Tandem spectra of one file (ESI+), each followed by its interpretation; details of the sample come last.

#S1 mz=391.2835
{"mz": [373.2732, 355.2625, 309.2569, 391.2825, 356.2650, 374.2768, 337.2533, 145.1002, 310.2580, 201.1622], "RelativeIntensity": [100, 84, 62, 35, 27, 27, 19, 17, 14, 8], "annotation": ["C24H37O3+ (loss of H2O)", "C24H35O2+ (loss of 2 H2O)", "C23H33+ (loss of CH6O4)", "C24H39O4+ (precursor)", "", "", "C24H33O+ (loss of 3 H2O)", "C11H13+", "", "C15H21+"]}
-> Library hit: 12-Ketolithocholic acid; C24H38O4; [M+H]+; CC(CCC(=O)O)C1CCC2C3CCC4CC(O)CCC4(C)C3CC(=O)C12C. Compound class: Lipids and lipid-like molecules > Steroids and steroid derivatives. RT = 5.1 min

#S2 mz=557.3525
{"mz": [143.1057, 133.0844, 89.0577, 178.1164, 87.0422, 221.1501, 222.1450, 232.1114, 402.9268, 557.3575], "RelativeIntensity": [100, 22, 13, 11, 9, 8, 7, 6, 6, 6], "annotation": ["C8H15O2+", "", "", "", "", "", "", "", "", "C26H53O12+ (precursor)"]}
-> Ion formula C26H53O12+; adduct and structure open. RT = 4.3 min

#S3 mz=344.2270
{"mz": [327.2011, 133.0853, 89.0585, 177.1120, 328.2047, 344.2274], "RelativeIntensity": [100, 31, 29, 17, 14, 6], "annotation": ["C14H31O8+ (loss of NH3)", "C6H13O3+ (*CCOCCOCCO)", "C4H9O2+ (*CCOCCO)", "C8H17O4+ (*CCOCCOCCOCCO)", "", "C14H34NO8+ (precursor)"]}
-> [M+NH4]+ of C14H30O8: heptaethylene glycol, OCCOCCOCCOCCOCCOCCOCCO. Class: Organooxygen compounds. RT = 2.4 min.
Possible structures for C14H30O8 [M+NH4]+ (probability): heptaethylene glycol, OCCOCCOCCOCCOCCOCCOCCO (0.97); something else (0.03)

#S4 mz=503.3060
{"mz": [503.3062, 133.0847, 177.1115, 89.0583, 221.1361, 265.1650, 459.2780, 134.0879, 309.1894, 178.1135], "RelativeIntensity": [100, 93, 69, 68, 19, 8, 8, 8, 8, 6], "annotation": ["C22H47O12+ (precursor)", "C6H13O3+ (*CCOCCOCCO)", "C8H17O4+ (*CCOCCOCCOCCO)", "", "", "C12H25O6+ (*CCOCCOCCOCCOCCOCCO)", "", "", "", ""]}
-> Neutral formula C22H46O12 ([M+H]+); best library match undecaethylene glycol, SMILES OCCOCCOCCOCCOCCOCCOCCOCCOCCOCCOCCO. No standard was run, so an isomer is possible. Class: Organic oxygen compounds / Organooxygen compounds. RT = 2.8 min

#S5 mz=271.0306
{"mz": [156.0102, 271.0308, 108.0427, 92.0484, 157.0119, 116.0258], "RelativeIntensity": [100, 62, 15, 12, 8, 5], "annotation": ["C6H6NO2S+ (*S(=O)(=O)c1ccc(N)cc1)", "C9H11N4O2S2+ (precursor)", "C4H4N4+•", "C6H6N+ (*c1ccc(N)cc1)", "", ""]}
-> C9H10N4O2S2, seen as [M+H]+. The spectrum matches sulfamethizole, Cc1nnc(NS(=O)(=O)c2ccc(N)cc2)s1 (MSI level 2). No standard was run, so an isomer is possible. Compound class: Benzenoids / Benzene and substituted derivatives. RT = 2.5 min

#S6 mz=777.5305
{"mz": [371.2574, 389.2677, 325.2521, 390.2714, 372.2602, 353.2483, 326.2560, 147.1154, 335.2344, 307.2414], "RelativeIntensity": [100, 83, 36, 26, 24, 17, 8, 7, 6, 6], "annotation": ["C24H35O3+", "C24H37O4+", "C23H33O+", "", "", "C24H33O2+", "", "", "C24H31O+", "C23H31+"]}
-> Ion formula C48H73O8+; adduct and structure open. Class: Steroids and steroid derivatives. RT = 5.1 min

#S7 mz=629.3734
{"mz": [215.1270, 611.3616, 89.0591, 259.1554, 133.0858, 347.2066, 216.1301, 303.1741, 612.3719, 153.0911], "RelativeIntensity": [100, 25, 20, 15, 12, 8, 7, 7, 6, 5], "annotation": ["C11H19O4+", "C29H55O13+ (loss of H2O)", "C4H9O2+", "", "C6H13O3+", "C17H31O7+", "", "C22H23O+", "", "C9H13O2+"]}
-> Ion C29H57O14+, likely [M+H]+ of C29H56O14; structure open. RT = 3.9 min.
Possible structures for C29H56O14 [M+H]+ (probability): O=C(O)CCCCCCCC(=O)OCCOCCOCCOCCOCCOCCOCCOCCOCCOCCO (in silico) (0.20); something else (0.80)

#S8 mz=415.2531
{"mz": [415.2538, 133.0845, 89.0586, 177.1109, 221.1369, 371.2278, 90.0610, 134.0888, 327.2047], "RelativeIntensity": [100, 91, 84, 47, 20, 7, 7, 7, 5], "annotation": ["C18H39O10+ (precursor)", "", "C4H9O2+ (*CCOCCO)", "C8H17O4+ (*CCOCCOCCOCCO)", "C10H21O5+ (*CCOCCOCCOCCOCCO)", "C16H35O9+ (loss of C2H4O)", "", "", ""]}
-> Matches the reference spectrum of Nonaethylene glycol. Formula C18H38O10, ion [M+H]+, structure OCCOCCOCCOCCOCCOCCOCCOCCOCCO. No standard was run, so an isomer is possible. Class: Organic oxygen compounds > Organooxygen compounds. RT = 2.6 min

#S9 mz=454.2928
{"mz": [313.2723, 393.2382, 314.2742, 133.0995, 282.2688, 216.0609, 452.2315, 339.1419, 202.1779, 271.1699], "RelativeIntensity": [100, 22, 19, 18, 14, 13, 12, 11, 10, 10], "annotation": ["C19H37O3+", "C19H38O6P+ (loss of C2H7NO)", "", "", "", "", "", "", "", ""]}
-> Level 3: LPE 16:0 | C21H44NO7P | [M+H]+. Branching and the place of the chain on the backbone are not determined. RT = 5.8 min

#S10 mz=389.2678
{"mz": [371.2578, 325.2517, 372.2612, 353.2464, 147.1158, 326.2550, 389.2673, 145.1001, 307.2410, 335.2358], "RelativeIntensity": [100, 40, 24, 17, 12, 8, 8, 6, 5, 5], "annotation": ["C24H35O3+ (loss of H2O)", "C23H33O+ (loss of CH2O2 + H2O)", "", "C24H33O2+ (loss of 2 H2O)", "C11H15+", "", "C24H37O4+ (precursor)", "C11H13+", "C23H31+ (loss of CH6O4)", "C24H31O+ (loss of 3 H2O)"]}
-> Ion formula C24H37O4+; adduct and structure open. Class: Steroids and steroid derivatives. RT = 5.2 min

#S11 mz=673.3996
{"mz": [215.1269, 673.3987, 655.3916, 133.0857, 303.1810, 89.0586, 347.2000, 259.1491, 177.1120, 391.2384], "RelativeIntensity": [100, 28, 27, 22, 18, 17, 15, 14, 10, 10], "annotation": ["C11H19O4+", "C31H61O15+ (precursor)", "C31H59O14+ (loss of H2O)", "C6H13O3+", "C15H27O6+", "C4H9O2+", "C24H27O2+", "C20H19+", "C8H17O4+", ""]}
-> Ion C31H61O15+, likely [M+H]+ of C31H60O15; structure open. RT = 4.0 min.
Possible structures for C31H60O15 [M+H]+ (probability): O=C(O)CCCCCCCC(=O)OCCOCCOCCOCCOCCOCCOCCOCCOCCOCCOCCO (in silico) (0.22); something else (0.78)

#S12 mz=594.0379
{"mz": [133.0849, 177.1112, 89.0590, 188.1016, 265.1576, 221.1413, 85.0997, 407.2066, 146.0914, 121.0635], "RelativeIntensity": [100, 76, 58, 31, 30, 29, 26, 24, 24, 24], "annotation": ["", "", "C4H9O2+", "", "", "", "", "", "C5H12N3O2+", ""]}
-> Formula C21H17BrFN7O8 ([M+H]+), rings plus double bonds: 16. No structure assigned. RT = 6.2 min

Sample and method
Organism or sample type: Homo sapiens
Mass spectrometer: maXis
Study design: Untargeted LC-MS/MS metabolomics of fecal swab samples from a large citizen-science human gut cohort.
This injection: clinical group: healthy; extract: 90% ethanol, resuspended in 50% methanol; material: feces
Title: AmericanGut3K dataset
